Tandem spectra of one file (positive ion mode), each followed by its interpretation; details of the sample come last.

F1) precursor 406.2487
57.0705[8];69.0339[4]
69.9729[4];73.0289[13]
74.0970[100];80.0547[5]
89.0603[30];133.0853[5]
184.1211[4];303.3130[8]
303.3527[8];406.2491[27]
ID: Ion C25H32N3O2+; neutral C25H31N3O2, RDBE 12; structure open. It comes off at 4.6 min.
Peak assignments: 57.0705 = C4H9+ | 69.0339 = C4H5O+ | 73.0289 = C3H5O2+ | 74.0970 = C4H12N+ | 406.2491 = C25H32N3O2+ precursor

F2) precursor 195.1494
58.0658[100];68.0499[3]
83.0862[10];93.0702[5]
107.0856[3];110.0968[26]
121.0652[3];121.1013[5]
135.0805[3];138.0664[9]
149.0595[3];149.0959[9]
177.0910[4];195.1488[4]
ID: Composition C11H19N2O+; not identified further. Confidence 1.00. It comes off at 3.0 min.
Peak assignments: 58.0658 = C3H8N+ loss of C8H11NO | 83.0862 = C6H11+ loss of C5H8N2O | 93.0702 = C7H9+ loss of C4H10N2O | 110.0968 = C7H12N+ loss of C4H7NO | 121.1013 = C9H13+ loss of C2H6N2O | 149.0959 = C10H13O+ loss of CH6N2 | 195.1488 = C11H19N2O+ precursor

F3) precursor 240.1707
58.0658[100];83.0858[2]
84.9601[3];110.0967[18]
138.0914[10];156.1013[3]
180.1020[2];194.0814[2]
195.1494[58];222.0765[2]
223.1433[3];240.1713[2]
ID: Composition C12H22N3O2+; not identified further. Confidence 0.91. It comes off at 3.0 min.
Peak assignments: 58.0658 = C3H8N+ loss of C9H14N2O2 | 110.0967 = C7H12N+ loss of C5H10N2O2 | 138.0914 = C8H12NO+ loss of C4H10N2O | 195.1494 = C11H19N2O+ loss of CH3NO | 240.1713 = C12H22N3O2+ precursor

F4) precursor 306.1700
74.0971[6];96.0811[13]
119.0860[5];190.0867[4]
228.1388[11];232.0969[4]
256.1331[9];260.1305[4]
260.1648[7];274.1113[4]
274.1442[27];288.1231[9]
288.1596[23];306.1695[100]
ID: Ion C17H24NO4+, likely [M+H]+ of C17H23NO4; structure open. Confidence 0.84. It comes off at 2.4 min.
Peak assignments: 74.0971 = C4H12N+ | 96.0811 = C6H10N+ | 119.0860 = C9H11+ loss of C8H13NO4 | 190.0867 = C11H12NO2+ loss of C6H12O2 | 228.1388 = C15H18NO+ loss of C2H6O3 | 232.0969 = C13H14NO3+ loss of C4H10O | 256.1331 = C16H18NO2+ loss of CH6O2 | 260.1648 = C16H22NO2+ loss of CH2O2 | 274.1442 = C16H20NO3+ loss of CH4O | 288.1596 = C17H22NO3+ loss of H2O | 306.1695 = C17H24NO4+ precursor

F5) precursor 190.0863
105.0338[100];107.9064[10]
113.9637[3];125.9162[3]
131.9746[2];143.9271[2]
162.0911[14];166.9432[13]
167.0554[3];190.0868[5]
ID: Ion C11H12NO2+, likely [M+H]+ of C11H11NO2; structure open. Confidence 0.93. It comes off at 2.9 min.
Peak assignments: 105.0338 = C7H5O+ loss of C4H7NO | 162.0911 = C10H12NO+ loss of CO | 190.0868 = C11H12NO2+ precursor

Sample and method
Source given for the study: environmental samples
MS platform: Q Exactive
Method: LC-MS/MS positive mode, Q Exactive
Material: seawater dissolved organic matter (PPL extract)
Setting: CTD cast seawater
Dataset: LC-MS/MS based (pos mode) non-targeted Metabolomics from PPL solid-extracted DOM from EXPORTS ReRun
Keywords: dom, EXPORTS, Marine Metabolomics
